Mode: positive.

dict(id="S1", parent_mz=333.2997, precursor_charge="1+", mz=np.array([83.0861,85.1017,86.1050,89.0602,90.0635,99.1172,107.0706,133.0860,149.0597,150.0633,151.0964,152.0999]), I=np.array([2,32,2,100,5,3,6,21,3,3,49,4]), ann=["","C6H13+","","","","","C4H11O3+","","","","C6H15O4+ loss of C13H26",""])
Annotation: The ion is C19H41O4+. Observed at 5.6 min.

dict(id="S2", parent_mz=341.3167, precursor_charge="1+", mz=np.array([81.0704,83.0861,85.0766,86.0798,95.0859,97.1015,105.0338,109.1016,123.1174,163.0753,325.3097]), I=np.array([3,2,100,4,3,3,22,4,2,34,10]), ann=["","","C4H9N2+","","","","C7H5O+","","","",""])
Annotation: Ion C20H41N2O2+, likely [M+H]+ of C20H40N2O2; structure open. Observed at 5.8 min.
Candidates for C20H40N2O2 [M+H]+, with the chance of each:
  0.16 CCCCCCCCCCCCCCCC(=O)NCCCC(N)=O (in silico)
  0.84 none of these

dict(id="S3", parent_mz=281.2469, precursor_charge="1+", mz=np.array([81.0705,83.0861,85.1017,93.0703,95.0860,97.1016,107.0858,109.1015,111.1171,119.0857,121.1013,123.1169,133.1011,135.1169,137.1325,147.1167,149.1325,161.1326,163.1480,245.2261,247.2417,263.2363]), I=np.array([79,67,21,20,100,66,21,62,28,13,27,29,19,25,15,17,23,14,17,30,13,23]), ann=["C6H9+","C6H11+ loss of C12H22O2","C6H13+ loss of C12H20O2","C7H9+ loss of C11H24O2","C7H11+ loss of C11H22O2","C7H13+ loss of C11H20O2","C8H11+ loss of C10H22O2","C8H13+ loss of C10H20O2","C8H15+ loss of C10H18O2","C9H11+ loss of C9H22O2","","C9H15+ loss of C9H18O2","","C10H15+ loss of C8H18O2","C10H17+ loss of C8H16O2","C11H15+ loss of C7H18O2","C11H17+ loss of C7H16O2","","C12H19+ loss of C6H14O2","C18H29+ loss of 2 H2O","","C18H31O+ loss of H2O"])
Annotation: The ion is C18H33O2+. Likely class: Fatty Acyls. Observed at 5.6 min.

dict(id="S4", parent_mz=263.2363, precursor_charge="1+", mz=np.array([81.0704,83.0861,93.0703,95.0859,97.1016,107.0859,109.1015,119.0856,121.1013,123.1169,133.1013,135.1168,137.1325,147.1168,149.1323,161.1324,163.1480,165.1638,175.1478,245.2261,246.2299,263.2366]), I=np.array([56,16,19,61,14,17,44,10,27,25,19,18,11,13,17,16,13,13,12,52,16,100]), ann=["C6H9+ loss of C12H22O","C6H11+ loss of C12H20O","C7H9+ loss of C11H22O","C7H11+ loss of C11H20O","C7H13+ loss of C11H18O","C8H11+ loss of C10H20O","C8H13+ loss of C10H18O","C9H11+ loss of C9H20O","","C9H15+ loss of C9H16O","","C10H15+ loss of C8H16O","C10H17+ loss of C8H14O","C11H15+ loss of C7H16O","C11H17+ loss of C7H14O","C12H17+ loss of C6H14O","C12H19+ loss of C6H12O","C12H21+ loss of C6H10O","C13H19+ loss of C5H12O","C18H29+ loss of H2O","","C18H31O+ precursor"])
Annotation: The ion is C18H31O+. Co-elutes with S3, which gives this ion as a fragment: possibly formed in the source. Observed at 5.6 min.

dict(id="S5", parent_mz=273.2210, precursor_charge="1+", mz=np.array([81.0706,95.0860,107.0859,109.1015,111.0806,119.0872,121.1014,133.1028,135.0808,135.1167,150.1027,161.1331,167.1433,177.1636,203.1160,203.1430,204.1464,215.1825,217.1591,255.2107,258.1973,273.2210]), I=np.array([1,1,1,1,1,1,1,1,1,1,1,1,1,3,1,18,4,1,2,1,1,100]), ann=["C6H9+ loss of C13H20O","C7H11+ loss of C12H18O","C8H11+ loss of C11H18O","C8H13+ loss of C11H16O","C7H11O+ loss of C12H18","","","","","C10H15+ loss of C9H14O","","C12H17+ loss of C7H12O","C11H19O+ loss of C8H10","C13H21+ loss of C6H8O","","C14H19O+ loss of C5H10","","","C15H21O+ loss of C4H8","C19H27+ loss of H2O","","C19H29O+ precursor"])
Annotation: The ion is C19H29O+. Observed at 5.7 min.

dict(id="S6", parent_mz=287.2368, precursor_charge="1+", mz=np.array([81.0706,95.0860,107.0859,109.1014,119.0859,121.1015,123.1169,133.1015,135.0806,135.1166,145.1009,147.1172,159.1187,161.1325,165.1295,175.1487,177.1296,213.1631,217.1590,231.1740,269.2261,287.2365]), I=np.array([3,4,3,6,2,5,4,3,5,4,2,3,2,3,2,2,3,2,2,2,6,100]), ann=["C6H9+","C7H11+ loss of C13H20O","C8H11+ loss of C12H20O","C8H13+ loss of C12H18O","C9H11+ loss of C11H20O","","C9H15+ loss of C11H16O","","","C10H15+ loss of C10H16O","C11H13+ loss of C9H18O","C11H15+ loss of C9H16O","","C12H17+ loss of C8H14O","","C13H19+ loss of C7H12O","","C16H21+ loss of C4H10O","C15H21O+ loss of C5H10","C16H23O+ loss of C4H8","C20H29+ loss of H2O","C20H31O+ precursor"])
Annotation: The ion is C20H31O+. Observed at 5.8 min.

dict(id="S7", parent_mz=418.2429, precursor_charge="1+", mz=np.array([81.0705,89.0602,93.0703,95.0860,107.0859,109.1015,121.1014,123.0077,123.1170,133.0859,135.1169,141.0182,147.0439,159.0288,165.0547,169.0130,187.0237,188.0267,215.0184,243.0859,271.0810,299.1490]), I=np.array([14,13,8,17,8,12,11,12,6,9,9,53,19,44,8,48,100,8,50,11,36,7]), ann=["C6H9+","C4H9O2+","C7H9+","C7H11+","C8H11+","C8H13+","","","C9H15+","","C10H15+","C6H5O4+","C9H7O2+","C6H7O5+","C9H9O3+","C7H5O5+","C7H7O6+","","C8H7O7+","C11H15O6+ loss of C9H21NO2","","C15H23O6+ loss of C5H13NO2"])
Annotation: Ion C20H36NO8+, likely [M+NH4]+ of C20H32O8; structure open. Observed at 5.4 min.

dict(id="S8", parent_mz=510.4386, precursor_charge="1+", mz=np.array([81.0704,83.0861,85.1017,87.0446,89.0602,90.0635,93.0704,95.0860,107.0858,109.1015,117.0914,121.1013,133.0860,134.0894,177.1122,255.2320,283.1748,284.1780,447.3462,465.3782,466.3813,510.4364]), I=np.array([5,4,17,5,100,7,4,6,5,6,3,4,67,7,22,4,31,5,4,21,9,22]), ann=["C6H9+","C6H11+","C6H13+","C4H7O2+","","","C7H9+","C7H11+","C8H11+","C8H13+","","","","","","C16H31O2+","C12H27O7+","","","C25H53O7+ loss of C2H7N","","C27H60NO7+ precursor"])
Annotation: Ion C27H60NO7+, likely [M+NH4]+ of C27H56O7; structure open. Observed at 5.6 min.
Candidates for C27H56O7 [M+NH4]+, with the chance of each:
  0.46 CCCCCCCCCCCCCCCOCCOCCOCCOCCOCCOCCO
  0.54 none of these

dict(id="S9", parent_mz=338.3418, precursor_charge="1+", mz=np.array([81.0705,83.0861,85.1017,93.0703,95.0860,97.0653,97.1016,100.0761,107.0859,109.1015,111.0808,111.1171,114.0916,121.1014,123.1170,125.0962,135.1168,149.1324,163.1478,303.3042,321.3148,338.3414]), I=np.array([37,62,14,13,43,14,60,18,17,33,15,27,21,27,17,12,29,21,13,30,40,100]), ann=["C6H9+","C6H11+","C6H13+","C7H9+","C7H11+","C6H9O+","C7H13+","C5H10NO+","C8H11+","C8H13+","C7H11O+","C8H15+","C6H12NO+","","C9H15+","","C10H15+","C11H17+ loss of C11H27NO","C12H19+ loss of C10H25NO","C22H39+ loss of H2O + NH3","C22H41O+ loss of NH3","C22H44NO+ precursor"])
Annotation: The ion is C22H44NO+. Observed at 5.9 min.

dict(id="S10", parent_mz=401.2174, precursor_charge="1+", mz=np.array([81.0705,83.0861,93.0703,95.0860,97.0289,107.0858,109.1014,121.1012,123.0079,125.0965,133.1011,141.0181,142.0217,159.0288,169.0131,187.0237,187.1116,188.0273,215.0184,225.0754,243.0857,271.0809]), I=np.array([7,6,5,10,5,5,8,6,27,4,5,76,5,50,50,100,8,9,28,5,9,8]), ann=["C6H9+","C6H11+","C7H9+","C7H11+","C5H5O2+","C8H11+","C8H13+","","","","","C6H5O4+","","C6H7O5+","C7H5O5+","C7H7O6+","C13H15O+","","C8H7O7+ loss of C12H26O","C11H13O5+ loss of C9H20O3","C11H15O6+ loss of C9H18O2","C12H15O7+ loss of C8H18O"])
Annotation: Ion C20H33O8+, likely [M+H]+ of C20H32O8; structure open. Observed at 5.4 min.

dict(id="S11", parent_mz=265.2522, precursor_charge="1+", mz=np.array([79.0548,81.0705,83.0861,93.0703,95.0860,97.1016,107.0858,109.1015,111.0807,111.1171,121.1013,123.1170,135.1168,137.1325,149.1324,163.1479,177.1637,225.1272,247.2418,248.2452,249.1480,265.2523]), I=np.array([10,52,44,20,61,44,22,40,9,18,40,19,37,10,25,15,10,20,50,14,17,100]), ann=["C6H7+ loss of C12H26O","C6H9+ loss of C12H24O","C6H11+ loss of C12H22O","C7H9+ loss of C11H24O","C7H11+ loss of C11H22O","C7H13+ loss of C11H20O","C8H11+ loss of C10H22O","C8H13+ loss of C10H20O","C7H11O+ loss of C11H22","C8H15+ loss of C10H18O","","C9H15+ loss of C9H18O","C10H15+ loss of C8H18O","C10H17+ loss of C8H16O","C11H17+ loss of C7H16O","C12H19+ loss of C6H14O","C13H21+ loss of C5H12O","","C18H31+ loss of H2O","","","C18H33O+ precursor"])
Annotation: The ion is C18H33O+. Observed at 5.5 min.

dict(id="S12", parent_mz=473.3641, precursor_charge="1+", mz=np.array([81.0705,93.0703,95.0859,107.0858,109.1016,121.1014,123.1170,133.1013,135.1170,149.1325,150.1363,167.1066,177.0909,195.1016,205.1952,209.1536,251.1639,252.1674,275.1639,455.3518,456.3553,473.3671]), I=np.array([16,15,23,25,35,24,31,8,15,79,8,23,8,25,31,11,100,16,17,66,32,18]), ann=["C6H9+","C7H9+","C7H11+","C8H11+","C8H13+","","C9H15+","","C10H15+","C11H17+","","C10H15O2+","C11H13O2+","C11H15O3+","C15H25+","","C15H23O3+","","","C30H47O3+ loss of H2O","","C30H49O4+ precursor"])
Annotation: Level 3: related to the [M+H-H2O]+ ion of Asiatic Acid, CC1CCC2(C(=O)O)CCC3(C)C(=CCC4C5(C)CC(O)C(O)C(C)(CO)C5CCC43C)C2C1C, with +H2 (+2.0157 Da). Ion formula C30H49O4+. Reads as two more hydrogens (a reduced form). Treat the relationship as a lead only. Observed at 5.7 min.

dict(id="S13", parent_mz=504.3910, precursor_charge="1+", mz=np.array([81.0706,83.0861,85.0764,93.0711,95.0860,97.1024,109.1016,111.0807,119.0868,121.1028,123.1184,133.1025,157.0859,175.0966,213.1119,214.1184,231.1225,232.1298,313.2735,314.2769,469.3525,470.3550]), I=np.array([22,39,15,12,26,13,20,27,10,12,12,11,20,45,100,13,69,10,91,25,66,27]), ann=["C6H9+","C6H11+","","","C7H11+","","C8H13+","C7H11O+","","","","","C8H13O3+","C8H15O4+","C11H17O4+","","C11H19O5+","","C19H37O3+ loss of C8H17NO4","","C27H49O6+ loss of H2O + NH3",""])
Annotation: Ion C27H54NO7+, likely [M+NH4]+ of C27H50O7; structure open. Observed at 5.8 min.

dict(id="S14", parent_mz=283.2627, precursor_charge="1+", mz=np.array([81.0704,83.0861,85.1017,93.0703,95.0860,97.0652,97.1016,107.0858,109.1015,111.0807,111.1171,121.1013,123.1170,125.0962,135.1168,139.1117,149.1324,153.1273,163.1480,177.1637,247.2418,265.2523]), I=np.array([81,100,60,45,86,43,92,55,54,34,35,75,25,37,84,40,71,32,47,36,78,43]), ann=["C6H9+","C6H11+","C6H13+ loss of C12H22O2","C7H9+ loss of C11H26O2","C7H11+ loss of C11H24O2","C6H9O+ loss of C12H26O","C7H13+ loss of C11H22O2","C8H11+ loss of C10H24O2","C8H13+ loss of C10H22O2","C7H11O+ loss of C11H24O","C8H15+ loss of C10H20O2","","C9H15+ loss of C9H20O2","","C10H15+ loss of C8H20O2","C9H15O+ loss of C9H20O","C11H17+ loss of C7H18O2","C10H17O+ loss of C8H18O","","","C18H31+ loss of 2 H2O","C18H33O+ loss of H2O"])
Annotation: The ion is C18H35O2+. Observed at 5.5 min.

dict(id="S15", parent_mz=355.2826, precursor_charge="1+", mz=np.array([81.0705,83.0861,93.0704,95.0860,97.1016,107.0859,109.1015,119.0857,121.1014,123.1170,133.1012,135.1168,147.1167,149.1325,161.1324,163.1479,175.1482,245.2263,263.2367,264.2400,337.2736,355.2817]), I=np.array([17,7,5,18,6,5,12,3,7,8,5,5,4,4,5,4,4,11,12,3,8,100]), ann=["C6H9+","C6H11+","C7H9+","C7H11+","C7H13+","C8H11+","C8H13+","C9H11+","","C9H15+","","C10H15+","C11H15+","C11H17+","C12H17+ loss of C9H22O4","C12H19+ loss of C9H20O4","C13H19+ loss of C8H20O4","C18H29+ loss of C3H10O4","C18H31O+ loss of C3H8O3","","C21H37O3+ loss of H2O","C21H39O4+ precursor"])
Annotation: C21H38O4, seen as [M+H]+: MG 18:2. Observed at 5.6 min.

dict(id="S16", parent_mz=406.3289, precursor_charge="1+", mz=np.array([81.0710,83.0866,85.0772,85.1022,89.0602,95.0870,97.1024,107.0869,109.1027,121.1023,123.1185,133.0874,133.1023,147.1185,151.0990,195.1250,283.2630,326.2805,360.2819,360.3235,361.3269,406.3288]), I=np.array([2,2,6,2,7,6,2,2,5,2,4,4,2,2,2,5,10,5,3,77,22,100]), ann=["","","","","","","","","","","","","","","","","C18H35O2+ loss of C5H10NNaO","","","C22H43NNaO+ loss of CH2O2","","C23H45NNaO3+ precursor"])
Annotation: Ion C23H45NNaO3+, likely [M+Na]+ of C23H45NO3; structure open. Another ion of the same compound would help confirm this. Observed at 5.9 min.

dict(id="S17", parent_mz=194.1400, precursor_charge="1+", mz=np.array([83.0610,85.0767,89.0602,95.0607,97.0764,108.0561,109.0774,110.0717,111.0919,112.0874,123.0680,124.0884,136.0869,138.1025,149.0821,150.1024,151.0996,152.1180,153.0768,153.1152,177.1130,194.1402]), I=np.array([40,45,37,30,43,28,42,71,78,91,30,30,100,37,72,36,43,41,28,64,65,91]), ann=["C4H7N2+ loss of C5H9N3","C4H9N2+ loss of C5H7N3","","C5H7N2+ loss of C4H9N3","C5H9N2+ loss of C4H7N3","C5H6N3+ loss of C4H10N2","","C5H8N3+ loss of C4H8N2","C6H11N2+ loss of C3H5N3","C5H10N3+ loss of C4H6N2","","","C7H10N3+ loss of C2H6N2","C7H12N3+ loss of C2H4N2","C7H9N4+ loss of C2H7N","C8H12N3+ loss of CH4N2","","C8H14N3+ loss of CH2N2","","","","C9H16N5+ precursor"])
Annotation: The ion is C9H16N5+. Observed at 6.3 min.

dict(id="S18", parent_mz=384.3477, precursor_charge="1+", mz=np.array([81.0704,83.0861,85.1017,95.0860,97.0653,97.1016,100.0761,107.0859,109.1015,111.1171,114.0916,121.1013,123.1169,128.1072,135.1168,149.1324,163.1480,303.3042,321.3146,322.3185,338.3413,339.3447]), I=np.array([16,26,8,23,7,28,10,8,13,14,11,13,8,7,15,11,7,18,31,9,100,33]), ann=["C6H9+","C6H11+","C6H13+","C7H11+","C6H9O+","C7H13+","C5H10NO+","C8H11+","C8H13+","C8H15+","C6H12NO+","","C9H15+","C7H14NO+","C10H15+","C11H17+","C12H19+","C22H39+ loss of CH7NO3","C22H41O+ loss of CH5NO2","","C22H44NO+ loss of CH2O2",""])
Annotation: Ion C23H46NO3+, likely [M+H]+ of C23H45NO3; structure open. Observed at 5.9 min.
Candidates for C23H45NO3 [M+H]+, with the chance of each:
  0.09 23-amino-23-oxotricosanoic acid, NC(=O)CCCCCCCCCCCCCCCCCCCCCC(=O)O
  0.05 2-amino-8-oxotricosanoic acid, CCCCCCCCCCCCCCCC(=O)CCCCCC(N)C(=O)O
  0.86 none of these

dict(id="S19", parent_mz=702.5353, precursor_charge="1+", mz=np.array([85.1017,87.0446,89.0602,90.0635,97.1016,99.1172,111.1171,113.1328,117.0912,127.1482,131.0703,133.0860,134.0893,175.0964,177.1121,183.2107,221.1380,271.2626,315.2890,503.3055,685.5098,702.5359]), I=np.array([20,10,100,5,3,3,3,3,9,2,4,63,4,2,21,5,5,4,3,2,3,4]), ann=["C6H13+","C4H7O2+","C4H9O2+","","","","","","C6H13O2+","","","","","","C8H17O4+","C13H27+","C10H21O5+","","","","","C35H76NO12+ precursor"])
Annotation: Ion C35H76NO12+, likely [M+NH4]+ of C35H72O12; structure open. Observed at 5.6 min.
Candidates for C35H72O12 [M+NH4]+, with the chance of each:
  0.30 CCCCCCCCCCCCCOCCOCCOCCOCCOCCOCCOCCOCCOCCOCCOCCO
  0.08 CC(C)CCCCCCCCCCOCCOCCOCCOCCOCCOCCOCCOCCOCCOCCOCCO
  0.62 none of these

dict(id="S20", parent_mz=299.2574, precursor_charge="1+", mz=np.array([81.0705,83.0861,93.0704,95.0860,97.1016,107.0859,109.1015,111.1171,119.0857,121.1014,123.1170,133.1012,135.1168,147.1168,149.1325,151.1118,161.1324,163.1481,165.1274,175.1481,245.2263,263.2367]), I=np.array([71,90,17,83,100,22,62,50,19,29,33,33,23,27,20,17,26,17,16,21,52,42]), ann=["C6H9+","C6H11+","C7H9+","C7H11+","C7H13+","C8H11+ loss of C10H24O3","C8H13+ loss of C10H22O3","C8H15+ loss of C10H20O3","C9H11+ loss of C9H24O3","","C9H15+ loss of C9H20O3","","C10H15+ loss of C8H20O3","C11H15+ loss of C7H20O3","C11H17+ loss of C7H18O3","C10H15O+ loss of C8H20O2","C12H17+ loss of C6H18O3","C12H19+ loss of C6H16O3","","","C18H29+ loss of 3 H2O","C18H31O+ loss of 2 H2O"])
Annotation: The ion is C18H35O3+. Observed at 5.6 min.

dict(id="S21", parent_mz=554.4617, precursor_charge="1+", mz=np.array([81.0705,85.1018,87.0446,89.0602,90.0636,93.0704,95.0859,97.1016,107.0860,109.1014,111.0809,117.0913,121.1014,133.0860,134.0894,177.1122,255.2313,327.2011,328.2047,509.4052,510.4070,554.4590]), I=np.array([5,17,6,100,8,8,5,4,4,5,4,6,4,72,8,21,5,17,4,13,5,23]), ann=["C6H9+","C6H13+","C4H7O2+","","","C7H9+","C7H11+","","C8H11+","C8H13+","","C6H13O2+","","","","","C16H31O2+","C14H31O8+","","C27H57O8+ loss of C2H7N","","C29H64NO8+ precursor"])
Annotation: Ion C29H64NO8+, likely [M+NH4]+ of C29H60O8; structure open. Likely class: Organooxygen compounds. Observed at 5.6 min.
Candidates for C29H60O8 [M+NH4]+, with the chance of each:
  0.48 CCCCCCCCCCCCCCCOCCOCCOCCOCCOCCOCCOCCO
  0.52 none of these

dict(id="S22", parent_mz=672.5289, precursor_charge="1+", mz=np.array([81.0704,83.0861,85.1018,87.0446,89.0603,90.0634,95.0861,97.1017,107.0860,109.1016,117.0913,121.1014,125.0963,133.0861,134.0893,137.1326,177.1122,197.2264,221.1376,459.2798,639.4253,655.5055]), I=np.array([6,5,22,8,100,4,7,7,4,6,10,5,4,67,5,4,22,4,5,6,4,4]), ann=["C6H9+","C6H11+","C6H13+","C4H7O2+","C4H9O2+","","C7H11+","C7H13+","C8H11+","C8H13+","C6H13O2+","","","","","","C8H17O4+","C14H29+","C10H21O5+","C20H43O11+","",""])
Annotation: Ion C34H74NO11+, likely [M+NH4]+ of C34H70O11; structure open. Likely class: Organooxygen compounds. Observed at 5.7 min.
Candidates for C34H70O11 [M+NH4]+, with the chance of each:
  0.50 CCCCCCCCCCCCCCOCCOCCOCCOCCOCCOCCOCCOCCOCCOCCO
  0.50 none of these

dict(id="S23", parent_mz=482.4045, precursor_charge="1+", mz=np.array([85.1017,87.0446,89.0602,90.0635,97.1017,99.1172,111.1171,113.1326,117.0912,133.0860,134.0893,177.1120,183.2109,195.1227,221.1382,239.1488,271.2629,283.1749,284.1782,315.2891,465.3784,466.3818]), I=np.array([18,3,100,5,2,3,2,3,2,60,4,20,3,4,2,3,4,27,4,2,16,6]), ann=["C6H13+","","","","","","","","","","","","","","","","","C12H27O7+ loss of C13H29N","","","C25H53O7+ loss of NH3",""])
Annotation: Ion C25H56NO7+, likely [M+NH4]+ of C25H52O7; structure open. Observed at 5.6 min.
Candidates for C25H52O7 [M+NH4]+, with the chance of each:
  0.30 CCCCCCCCCCCCCOCCOCCOCCOCCOCCOCCO
  0.12 CC(C)CCCCCCCCCCOCCOCCOCCOCCOCCOCCO
  0.58 none of these

dict(id="S24", parent_mz=553.4304, precursor_charge="1+", mz=np.array([83.0861,85.1017,87.0446,89.0602,90.0635,97.1017,99.1172,111.1172,113.1328,117.0913,127.1483,133.0860,134.0894,177.1121,183.2107,221.1382,327.2007,447.3469,509.4047]), I=np.array([3,24,5,100,5,3,4,3,4,6,2,63,5,17,3,2,4,3,3]), ann=["","C6H13+","C4H7O2+","C4H9O2+","","","","","","C6H13O2+","","","","C8H17O4+","","","","",""])
Annotation: Ion C29H61O9+, likely [M+H]+ of C29H60O9; structure open. Likely class: Organooxygen compounds. Observed at 5.6 min.
Candidates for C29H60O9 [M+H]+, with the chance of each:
  0.36 CCCCCCCCCCCCCOCCOCCOCCOCCOCCOCCOCCOCCO
  0.05 CC(C)CCCCCCCCCCOCCOCCOCCOCCOCCOCCOCCOCCO
  0.59 none of these

dict(id="S25", parent_mz=657.4362, precursor_charge="1+", mz=np.array([81.0705,83.0861,85.1017,87.0445,89.0602,95.0859,97.1016,107.0858,109.1014,111.1170,117.0912,125.0963,127.1118,133.0860,137.1324,177.1120,221.1377,269.1532,433.3105,451.3201,639.4234,641.4861]), I=np.array([12,10,27,10,100,15,9,13,13,8,10,6,6,72,9,25,6,7,7,10,9,8]), ann=["C6H9+","C6H11+","C6H13+","C4H7O2+","","C7H11+","C7H13+","C8H11+","C8H13+","C8H15+","C6H13O2+","","C8H15O+","","C10H17+","","","C18H21O2+","C30H41O2+","C30H43O3+","",""])
Annotation: Best formula C39H60O8 as [M+H]+; not identified further. Observed at 5.4 min.

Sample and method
Source given for the study: environmental samples
Acquired on: Q Exactive
Preparation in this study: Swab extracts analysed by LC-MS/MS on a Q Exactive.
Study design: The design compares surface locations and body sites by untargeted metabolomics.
Material: car surface swab
Area: Driver
Title: MS Human habitat Group 3
Repository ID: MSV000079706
